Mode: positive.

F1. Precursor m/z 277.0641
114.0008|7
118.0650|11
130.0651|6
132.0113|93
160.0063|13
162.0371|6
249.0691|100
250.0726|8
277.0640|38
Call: The ion is C13H13N2O3S+. Eluted at 3.3 min.
Fragment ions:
114.0008: C4H4NOS+
118.0650: C8H8N+
130.0651: C9H8N+
132.0113: C4H6NO2S+
160.0063: C5H6NO3S+
162.0371: C9H8NS+
249.0691: C12H13N2O2S+ (loss of CO)
277.0640: C13H13N2O3S+ (precursor)

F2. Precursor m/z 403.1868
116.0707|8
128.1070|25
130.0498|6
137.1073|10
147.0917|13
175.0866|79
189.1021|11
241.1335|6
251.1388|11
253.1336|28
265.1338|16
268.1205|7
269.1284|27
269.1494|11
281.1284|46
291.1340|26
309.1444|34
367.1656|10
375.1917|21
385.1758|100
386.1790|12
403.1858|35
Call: C21H27N2O6+; most likely C21H26N2O6 as [M+H]+. No structure assigned. Eluted at 3.4 min.
Fragment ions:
116.0707: C5H10NO2+
128.1070: C7H14NO+
130.0498: C5H8NO3+
137.1073: C8H13N2+
147.0917: C9H11N2+
175.0866: C10H11N2O+
189.1021: C11H13N2O+
241.1335: C15H17N2O+
251.1388: C13H19N2O3+
253.1336: C16H17N2O+
265.1338: C17H17N2O+
269.1284: C16H17N2O2+
269.1494: C13H21N2O4+
281.1284: C17H17N2O2+
291.1340: C15H19N2O4+
309.1444: C15H21N2O5+ (loss of C6H6O)
367.1656: C21H23N2O4+ (loss of 2 H2O)
375.1917: C20H27N2O5+ (loss of CO)
385.1758: C21H25N2O5+ (loss of H2O)
403.1858: C21H27N2O6+ (precursor)

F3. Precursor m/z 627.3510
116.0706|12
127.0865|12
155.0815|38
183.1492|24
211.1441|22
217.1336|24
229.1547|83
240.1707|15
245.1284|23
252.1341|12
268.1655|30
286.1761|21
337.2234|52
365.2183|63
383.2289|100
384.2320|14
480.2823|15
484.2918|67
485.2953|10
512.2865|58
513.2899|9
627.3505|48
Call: C32H47N6O7+; most likely C32H46N6O7 as [M+H]+. No structure assigned. Class: Polypeptides. Eluted at 3.5 min.
Fragment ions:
116.0706: C5H10NO2+
127.0865: C6H11N2O+
155.0815: C7H11N2O2+
183.1492: C10H19N2O+
211.1441: C11H19N2O2+
217.1336: C13H17N2O+
229.1547: C11H21N2O3+
240.1707: C12H22N3O2+
245.1284: C14H17N2O2+
252.1341: C12H18N3O3+
268.1655: C13H22N3O3+
286.1761: C13H24N3O4+
365.2183: C18H29N4O4+
383.2289: C18H31N4O5+
480.2823: C23H38N5O6+
484.2918: C26H38N5O4+
512.2865: C27H38N5O5+
627.3505: C32H47N6O7+ (precursor)
Structure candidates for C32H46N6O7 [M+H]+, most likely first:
Isoleucine, L-prolyl-phenylalanyl-prolylglycyl-prolyl-, CCC(C)C(NC(=O)C1CCCN1C(=O)CNC(=O)C1CCCN1C(=O)C(Cc1ccccc1)NC(=O)C1CCCN1)C(=O)O, p=12%
CC(C)CC(NC(=O)C1CCCN1C(=O)CNC(=O)C1CCCN1C(=O)C(N)Cc1ccccc1)C(=O)N1CCCC1C(=O)O (in silico), p=3%
other, p=85%

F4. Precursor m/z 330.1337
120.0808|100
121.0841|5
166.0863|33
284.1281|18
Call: C18H20NO5+; most likely C18H19NO5 as [M+H]+. No structure assigned. Class: Carboxylic acids and derivatives. Eluted at 3.5 min.
Fragment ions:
120.0808: C8H10N+
166.0863: C9H12NO2+
284.1281: C17H18NO3+ (loss of CH2O2)
Structure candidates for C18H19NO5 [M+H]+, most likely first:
O=C(CCc1ccc(O)c(O)c1)NC(Cc1ccccc1)C(=O)O (in silico), p=19%
other, p=81%

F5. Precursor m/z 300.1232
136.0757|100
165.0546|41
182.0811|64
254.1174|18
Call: C17H18NO4+; most likely C17H17NO4 as [M+H]+. No structure assigned. Class: Carboxylic acids and derivatives. Eluted at 3.6 min.
Fragment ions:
136.0757: C8H10NO+
165.0546: C9H9O3+
182.0811: C9H12NO3+
254.1174: C16H16NO2+ (loss of CH2O2)
Structure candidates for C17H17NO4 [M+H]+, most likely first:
3-(4-hydroxyphenyl)-2-[(2-phenylacetyl)amino]propanoic acid, O=C(Cc1ccccc1)NC(Cc1ccc(O)cc1)C(=O)O, p=30%
other, p=70%

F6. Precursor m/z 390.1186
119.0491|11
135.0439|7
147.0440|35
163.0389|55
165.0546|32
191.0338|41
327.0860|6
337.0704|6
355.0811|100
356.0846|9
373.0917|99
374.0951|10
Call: C19H20NO8+; most likely C19H16O8 as [M+NH4]+. No structure assigned. Eluted at 3.6 min.
Fragment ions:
119.0491: C8H7O+
135.0439: C8H7O2+
147.0440: C9H7O2+
163.0389: C9H7O3+
165.0546: C9H9O3+
191.0338: C10H7O4+
327.0860: C18H15O6+ (loss of CH5NO2)
337.0704: C19H13O6+ (loss of 2 H2O + NH3)
355.0811: C19H15O7+ (loss of H2O + NH3)
373.0917: C19H17O8+ (loss of NH3)

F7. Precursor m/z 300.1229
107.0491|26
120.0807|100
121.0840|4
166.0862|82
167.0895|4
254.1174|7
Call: C17H18NO4+; most likely C17H17NO4 as [M+H]+. No structure assigned. Class: Carboxylic acids and derivatives. Eluted at 3.7 min.
Fragment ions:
107.0491: C7H7O+
120.0807: C8H10N+
166.0862: C9H12NO2+
254.1174: C16H16NO2+ (loss of CH2O2)
Structure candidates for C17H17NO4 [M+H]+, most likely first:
2-[[2-(4-hydroxyphenyl)acetyl]amino]-3-phenylpropanoic acid, O=C(Cc1ccc(O)cc1)NC(Cc1ccccc1)C(=O)O (in silico), p=10%
other, p=90%

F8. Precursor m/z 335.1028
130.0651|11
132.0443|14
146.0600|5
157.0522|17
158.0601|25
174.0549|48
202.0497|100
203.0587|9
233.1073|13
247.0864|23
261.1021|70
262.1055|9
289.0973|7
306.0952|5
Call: C19H15N2O4+; most likely C19H14N2O4 as [M+H]+. No structure assigned. Eluted at 3.8 min.
Fragment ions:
130.0651: C9H8N+
132.0443: C8H6NO+
146.0600: C9H8NO+
157.0522: C10H7NO+•
158.0601: C10H8NO+
174.0549: C10H8NO2+
202.0497: C11H8NO3+
233.1073: C16H13N2+
247.0864: C16H11N2O+ (loss of C3H4O3)
261.1021: C17H13N2O+ (loss of C2H2O3)
289.0973: C18H13N2O2+ (loss of CH2O2)
Structure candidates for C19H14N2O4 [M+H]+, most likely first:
3-[2-(1H-indol-3-yloxy)-2-oxoethyl]indole-3-carboxylic acid, O=C(CC1(C(=O)O)C=Nc2ccccc21)Oc1c[nH]c2ccccc12, p=10%
bis(1H-indol-3-yl) propanedioate, O=C(CC(=O)Oc1c[nH]c2ccccc12)Oc1c[nH]c2ccccc12, p=7%
other, p=83%

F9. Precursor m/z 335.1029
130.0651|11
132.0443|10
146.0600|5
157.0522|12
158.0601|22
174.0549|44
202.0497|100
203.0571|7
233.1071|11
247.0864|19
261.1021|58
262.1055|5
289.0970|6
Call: C19H15N2O4+; most likely C19H14N2O4 as [M+H]+. No structure assigned. Eluted at 4.0 min.
Fragment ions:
130.0651: C9H8N+
132.0443: C8H6NO+
146.0600: C9H8NO+
157.0522: C10H7NO+•
158.0601: C10H8NO+
174.0549: C10H8NO2+
202.0497: C11H8NO3+
233.1071: C16H13N2+
247.0864: C16H11N2O+ (loss of C3H4O3)
261.1021: C17H13N2O+ (loss of C2H2O3)
289.0970: C18H13N2O2+ (loss of CH2O2)
Structure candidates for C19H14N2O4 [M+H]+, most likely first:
3-[2-(1H-indol-3-yloxy)-2-oxoethyl]indole-3-carboxylic acid, O=C(CC1(C(=O)O)C=Nc2ccccc21)Oc1c[nH]c2ccccc12, p=10%
bis(1H-indol-3-yl) propanedioate, O=C(CC(=O)Oc1c[nH]c2ccccc12)Oc1c[nH]c2ccccc12, p=7%
other, p=83%

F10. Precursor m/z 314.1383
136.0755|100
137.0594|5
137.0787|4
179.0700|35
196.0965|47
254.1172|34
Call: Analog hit: a known compound | O=C(Cc1ccccc1)NC(Cc1ccc(O)cc1)C(=O)O | [M+H]+ | delta +14.0157 | +CH2. (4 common, 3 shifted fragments) That gives C18H19NO4 ([M+H]+). Treat the relationship as a lead only. Eluted at 4.3 min.
Fragment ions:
136.0755: C8H10NO+
137.0594: C8H9O2+
179.0700: C10H11O3+
196.0965: C10H14NO3+
254.1172: C16H16NO2+ (loss of C2H4O2)

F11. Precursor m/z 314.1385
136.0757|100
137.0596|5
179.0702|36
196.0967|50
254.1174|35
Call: The ion is C18H20NO4+. Class: Carboxylic acids and derivatives. Eluted at 4.4 min.
Fragment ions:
136.0757: C8H10NO+
137.0596: C8H9O2+
179.0702: C10H11O3+
196.0967: C10H14NO3+
254.1174: C16H16NO2+ (loss of C2H4O2)

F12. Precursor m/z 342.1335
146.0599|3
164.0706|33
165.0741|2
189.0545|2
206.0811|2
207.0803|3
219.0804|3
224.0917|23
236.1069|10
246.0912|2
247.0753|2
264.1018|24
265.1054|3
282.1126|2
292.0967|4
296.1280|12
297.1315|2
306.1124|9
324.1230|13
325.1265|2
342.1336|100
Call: C19H20NO5+; most likely C19H19NO5 as [M+H]+. No structure assigned. Eluted at 4.5 min.
Fragment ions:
146.0599: C9H8NO+
164.0706: C9H10NO2+
189.0545: C11H9O3+
206.0811: C11H12NO3+
207.0803: C15H11O+
219.0804: C16H11O+
224.0917: C11H14NO4+
236.1069: C16H14NO+
246.0912: C17H12NO+ (loss of C2H8O4)
247.0753: C17H11O2+ (loss of C2H9NO3)
264.1018: C17H14NO2+ (loss of C2H6O3)
282.1126: C17H16NO3+ (loss of C2H4O2)
292.0967: C18H14NO3+ (loss of CH6O2)
296.1280: C18H18NO3+ (loss of CH2O2)
306.1124: C19H16NO3+ (loss of 2 H2O)
324.1230: C19H18NO4+ (loss of H2O)
342.1336: C19H20NO5+ (precursor)

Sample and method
Source: Streptomyces sp.
MS platform: Q Exactive
Preparation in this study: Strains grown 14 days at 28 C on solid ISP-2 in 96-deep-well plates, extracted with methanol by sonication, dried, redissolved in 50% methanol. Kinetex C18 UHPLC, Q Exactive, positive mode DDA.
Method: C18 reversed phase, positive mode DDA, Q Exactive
Material: culture extract
Medium: ISP-2 agar
Time: 14 days
Extract: methanol
Project: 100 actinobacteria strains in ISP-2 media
